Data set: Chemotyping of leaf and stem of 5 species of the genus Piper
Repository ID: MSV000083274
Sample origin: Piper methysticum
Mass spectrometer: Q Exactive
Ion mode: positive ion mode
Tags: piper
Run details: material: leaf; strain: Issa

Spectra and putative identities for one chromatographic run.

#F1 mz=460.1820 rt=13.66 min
85.029 260 C4H5O2+
105.019 209 C3H5O4+
108.045 89
109.029 94 C6H5O2+
127.039 293 C6H7O3+
145.050 141 C6H9O4+
159.029 89 C6H7O5+
163.075 128 C10H11O2+
195.102 999 C11H15O3+
231.050 101 C9H11O7+
Call: Likely formula C20H26O11 ([M+NH4]+, ion C20H30NO11+).
Chance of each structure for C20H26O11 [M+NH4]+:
- C=CCc1cc(OC)c(OC2OC(COC(=O)CC(=O)O)C(O)C(O)C2O)c(OC)c1 (in silico) 0.11
- not listed 0.89

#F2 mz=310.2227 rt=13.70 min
59.050 100 C3H7O+
101.060 999 C5H9O2+
117.091 41 C6H13O2+
293.196 133 C14H29O6+ (loss of NH3)
Call: Likely formula C14H28O6 ([M+NH4]+, ion C14H32NO6+).

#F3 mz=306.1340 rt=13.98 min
96.045 105 C5H6NO+
97.029 283 C5H5O2+
105.070 695 C8H9+
114.055 168 C5H8NO2+
133.065 262 C9H9O+
150.091 999 C9H12NO+
203.027 122
231.023 46
246.113 482 C14H16NO3+ (loss of C2H4O2)
Call: Likely formula C16H19NO5 ([M+H]+, ion C16H20NO5+).

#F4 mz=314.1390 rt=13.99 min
121.065 196 C8H9O+
145.029 145 C9H5O2+
177.055 999 C10H9O3+
314.139 501 precursor
Call: Ion formula C18H20NO4+; adduct and structure open. Class: Phenols.

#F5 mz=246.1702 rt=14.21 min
109.102 458 C8H13+
123.117 215 C9H15+
127.112 607 C8H15O+
137.096 97 C9H13O+
155.107 177 C9H15O2+ (loss of C3H9NO2)
161.096 77 C11H13O+ (loss of CH11NO3)
173.117 171 C9H17O3+ (loss of C3H7NO)
179.107 450 C11H15O2+ (loss of CH9NO2)
197.117 999 C11H17O3+ (loss of CH7NO)
211.133 337 C12H19O3+ (loss of H2O + NH3)
Call: Ion formula C12H24NO4+; adduct and structure open.

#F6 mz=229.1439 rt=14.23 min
109.102 999 C8H13+
123.117 213 C9H15+
127.112 898 C8H15O+
137.096 158 C9H13O+ (loss of C3H8O3)
155.107 119 C9H15O2+ (loss of C3H6O2)
161.096 125 C11H13O+ (loss of CH8O3)
173.117 174 C9H17O3+ (loss of C3H4O)
179.107 386 C11H15O2+ (loss of CH6O2)
197.117 384 C11H17O3+ (loss of CH4O)
201.091 210
Call: Likely formula C12H20O4 ([M+H]+, ion C12H21O4+). Class: Keto acids and derivatives.

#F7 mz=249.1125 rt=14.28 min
105.070 53 C8H9+
107.050 999 C7H7O+
133.065 909 C9H9O+
143.997 45
171.080 64 C12H11O+ (loss of C2H6O3)
199.076 52 C13H11O2+ (loss of CH6O2)
203.107 247 C13H15O2+ (loss of CH2O2)
231.102 55 C14H15O3+ (loss of H2O)
249.112 284 precursor
Call: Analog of Dihydrokavain (COC1=CC(=O)OC(CCc2ccccc2)C1); mass difference +15.9949, +O. Formula C14H16O4, [M+H]+. Suggests an extra oxygen (hydroxylated or oxidized form). The link is tentative.

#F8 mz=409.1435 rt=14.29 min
96.045 711 C5H6NO+
98.061 111 C5H8NO+
122.027 83 C3H8NO2S+
156.066 999 C7H10NO3+
230.118 66 C14H16NO2+
252.069 92 C12H14NO3S+
277.085 82 C10H17N2O5S+
288.123 372 C16H18NO4+
367.133 86 C17H23N2O5S+ (loss of C2H2O)
409.143 107 precursor
Call: Ion formula C19H25N2O6S+; adduct and structure open. Class: Carboxylic acids and derivatives.

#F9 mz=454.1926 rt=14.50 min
69.034 48 C4H5O+
81.034 68 C5H5O+
97.029 187 C5H5O2+
105.019 56 C3H5O4+
109.029 237 C6H5O2+
127.039 999 C6H7O3+
213.039 140 C9H9O6+
231.050 188 C9H11O7+
317.050 80
335.061 88
Call: Likely formula C18H28O12 ([M+NH4]+, ion C18H32NO12+).

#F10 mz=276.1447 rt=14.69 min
79.055 72 C6H7+
97.065 999 C6H9O+
115.076 187 C6H11O2+
139.075 72 C8H11O2+
157.086 542 C8H13O3+
Call: Likely formula C12H18O6 ([M+NH4]+, ion C12H22NO6+).

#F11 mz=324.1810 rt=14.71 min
131.049 92 C9H7O+
137.060 447 C8H9O2+
163.075 629 C10H11O2+
229.086 62 C14H13O3+ (loss of C3H13NO2)
247.096 41 C14H15O4+ (loss of C3H11NO)
261.112 89 C15H17O4+ (loss of C2H9NO)
279.123 999 C15H19O5+ (loss of C2H7N)
Call: Ion formula probably C17H26NO5+.

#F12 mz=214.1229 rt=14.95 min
82.066 999 C5H8N+
83.050 120 C5H7O+
105.070 127 C8H9+
149.940 65
214.123 206 precursor
Call: Ion formula C14H16NO+; adduct and structure open.
Chance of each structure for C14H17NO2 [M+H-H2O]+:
- O=C(CCc1ccccc1)N1C=CC(O)CC1 0.17
- not listed 0.83

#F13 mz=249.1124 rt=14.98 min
91.055 558 C7H7+ benzyl/tropylium
105.070 969 C8H9+ (*CCc1ccccc1)
115.039 425 C5H7O3+
115.055 445 C9H7+
153.070 353 C12H9+ (loss of C2H8O4)
181.065 439 C13H9O+ (loss of CH8O3)
185.096 999 C13H13O+ (loss of CH2O2 + H2O)
213.091 597 C14H13O2+ (loss of 2 H2O)
231.102 441 C14H15O3+ (loss of H2O)
249.112 487 precursor
Call: Putatively 3-hydroxy-4-methoxy-2-(2-phenylethyl)-2,3-dihydropyran-6-one (C14H16O4, [M+H]+): COC1=CC(=O)OC(CCc2ccccc2)C1O A positional isomer or stereoisomer could give the same spectrum.

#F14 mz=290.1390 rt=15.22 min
60.056 218
80.050 858 C5H6N+
81.034 483 C5H5O+
98.061 924 C5H8NO+
105.070 604 C8H9+
133.065 999 C9H9O+
140.071 427 C7H10NO2+
150.092 126 C9H12NO+
162.091 105 C10H12NO+
230.118 908 C14H16NO2+ (loss of C2H4O2)
Call: Ion formula C16H20NO4+; adduct and structure open.

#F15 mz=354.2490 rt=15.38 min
57.034 61 C3H5O+
59.050 999 C3H7O+
87.045 546 C4H7O2+
101.060 42 C5H9O2+
117.091 547 C6H13O2+
175.133 178 C9H19O3+
203.128 45
309.227 119 C15H33O6+ (loss of CH3NO)
337.222 327 C16H33O7+ (loss of NH3)
Call: Likely formula C16H32O7 ([M+NH4]+, ion C16H36NO7+).
Chance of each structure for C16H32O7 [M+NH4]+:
- CC(O)COC(C)COC(C)COC(C)COC(C)COC=O (in silico) 0.11
- CC(COC(C)COC(C)COC(C)COC(C)CO)OC=O (in silico) 0.05
- not listed 0.84

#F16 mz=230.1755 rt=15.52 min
98.061 91 C5H8NO+
149.133 115 C11H17+ (loss of CH7NO3)
166.159 147 C11H20N+ (loss of CH2O2 + H2O)
167.143 59 C11H19O+ (loss of CH5NO2)
184.170 67 C11H22NO+ (loss of CH2O2)
194.154 44 C12H20NO+ (loss of 2 H2O)
212.165 999 C12H22NO2+ (loss of H2O)
Call: Likely formula C12H23NO3 ([M+H]+, ion C12H24NO3+).
Chance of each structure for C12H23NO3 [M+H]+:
- 12-amino-12-oxododecanoic acid, NC(=O)CCCCCCCCCCC(=O)O (in silico) 0.21
- not listed 0.79

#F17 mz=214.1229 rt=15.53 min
82.066 999 C5H8N+
83.050 117 C5H7O+
105.070 118 C8H9+
131.930 56
149.941 101
214.123 232 precursor
Call: Ion formula C14H16NO+; adduct and structure open.
Chance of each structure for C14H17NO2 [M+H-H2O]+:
- O=C(CCc1ccccc1)N1C=CC(O)CC1 0.17
- not listed 0.83

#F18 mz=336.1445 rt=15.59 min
82.066 101 C5H8N+
94.029 115 C5H4NO+
105.070 669 C8H9+
126.055 491 C6H8NO2+
127.039 245 C6H7O3+
133.065 171 C9H9O+
144.066 514 C6H10NO3+
150.091 191 C9H12NO+
276.123 297 C15H18NO4+ (loss of C2H4O2)
336.144 999 precursor
Call: Ion formula C17H22NO6+; adduct and structure open.

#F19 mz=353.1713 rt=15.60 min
82.066 41 C5H8N+
94.029 47 C5H4NO+
105.070 288 C8H9+
126.055 251 C6H8NO2+
127.039 118 C6H7O3+
133.065 82 C9H9O+
144.066 287 C6H10NO3+
150.091 119 C9H12NO+
276.123 277 C15H18NO4+ (loss of C2H7NO2)
336.144 999 C17H22NO6+ (loss of NH3)
Call: Ion formula C17H25N2O6+; adduct and structure open.

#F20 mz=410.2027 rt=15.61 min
74.097 313
85.029 722 C4H5O2+
97.029 423 C5H5O2+
99.045 159 C5H7O2+
105.019 754 C3H5O4+
109.029 320 C6H5O2+
127.039 999 C6H7O3+
145.050 624 C6H9O4+
159.029 255 C6H7O5+
231.050 363
Call: Ion formula C17H32NO10+; adduct and structure open.

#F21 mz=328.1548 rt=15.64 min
103.055 40 C8H7+
131.049 999 C9H7O+
181.086 122 C10H13O3+
198.113 57 C10H16NO3+
328.155 152 precursor
Call: Ion formula C19H22NO4+; adduct and structure open.

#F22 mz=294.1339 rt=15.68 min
84.045 87 C4H6NO+
105.070 764 C8H9+
126.055 228 C6H8NO2+
127.039 112 C6H7O3+
133.065 256 C9H9O+
144.066 335 C6H10NO3+
162.076 206 C6H12NO4+
262.107 189 C14H16NO4+ (loss of CH4O)
276.123 843 C15H18NO4+ (loss of H2O)
294.134 999 precursor
Call: Ion formula C15H20NO5+; adduct and structure open.

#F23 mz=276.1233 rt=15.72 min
82.066 49 C5H8N+
84.045 44 C4H6NO+
91.055 49 C7H7+
94.029 47 C5H4NO+
105.070 297 C8H9+
126.055 118 C6H8NO2+
127.039 83 C6H7O3+
133.065 36 C9H9O+
144.066 78 C6H10NO3+
276.123 999 precursor
Call: Ion formula C15H18NO4+; adduct and structure open.

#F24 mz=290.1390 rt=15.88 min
60.056 142
80.050 999 C5H6N+
81.034 254 C5H5O+
98.060 468 C5H8NO+
105.070 437 C8H9+
133.065 684 C9H9O+
140.071 922 C7H10NO2+
150.092 103 C9H12NO+
162.091 71 C10H12NO+
230.117 550 C14H16NO2+ (loss of C2H4O2)
Call: Ion formula C16H20NO4+; adduct and structure open.

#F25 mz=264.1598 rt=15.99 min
100.076 999 C5H10NO+
105.070 93 C8H9+
115.076 112 C6H11O2+
132.102 142 C6H14NO2+
264.160 108 precursor
Call: Ion formula C15H22NO3+; adduct and structure open.

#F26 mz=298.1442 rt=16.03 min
131.049 999 C9H7O+
151.076 120 C9H11O2+
298.144 129 precursor
Call: Ion formula C18H20NO3+; adduct and structure open.

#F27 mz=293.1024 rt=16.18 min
101.060 54 C5H9O2+
147.044 160 C9H7O2+
151.039 999 C8H7O3+
175.039 134 C10H7O3+
177.055 887 C10H9O3+
215.070 79 C13H11O3+ (loss of C2H6O3)
243.065 91 C14H11O4+ (loss of CH6O2)
261.076 157
275.091 209 C15H15O5+ (loss of H2O)
293.102 193 precursor
Call: Level 3: related to the [M+H]+ ion of 7,8-dihydromethysticin, COC1=CC(=O)OC(CCc2ccc3c(c2)OCO3)C1, with +O (+15.9949 Da). Formula C15H16O6, [M+H]+. Reads as an extra oxygen (hydroxylated or oxidized form). The formula is firmer than the structure.

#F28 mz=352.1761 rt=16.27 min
101.060 111 C5H9O2+
105.070 120 C8H9+
111.045 323 C6H7O2+
128.071 462 C6H10NO2+
133.065 113 C9H9O+
143.070 179 C7H11O3+
146.081 112 C6H12NO3+
278.139 257 C15H20NO4+ (loss of C3H6O2)
292.155 999 C16H22NO4+ (loss of C2H4O2)
320.149 118 C17H22NO5+ (loss of CH4O)
Call: Ion formula C18H26NO6+; adduct and structure open.

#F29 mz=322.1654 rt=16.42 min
98.061 222 C5H8NO+
105.070 157 C8H9+
130.086 584 C6H12NO2+
248.128 134 C14H18NO3+ (loss of C3H6O2)
262.144 999 C15H20NO3+ (loss of C2H4O2)
Call: Ion formula C17H24NO5+; adduct and structure open.

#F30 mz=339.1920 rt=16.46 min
98.061 102 C5H8NO+
105.070 58 C8H9+
130.086 342 C6H12NO2+
248.128 90 C14H18NO3+ (loss of C3H9NO2)
262.144 999 C15H20NO3+ (loss of C2H7NO2)
322.165 197 C17H24NO5+ (loss of NH3)
Call: Ion formula C17H27N2O5+; adduct and structure open.
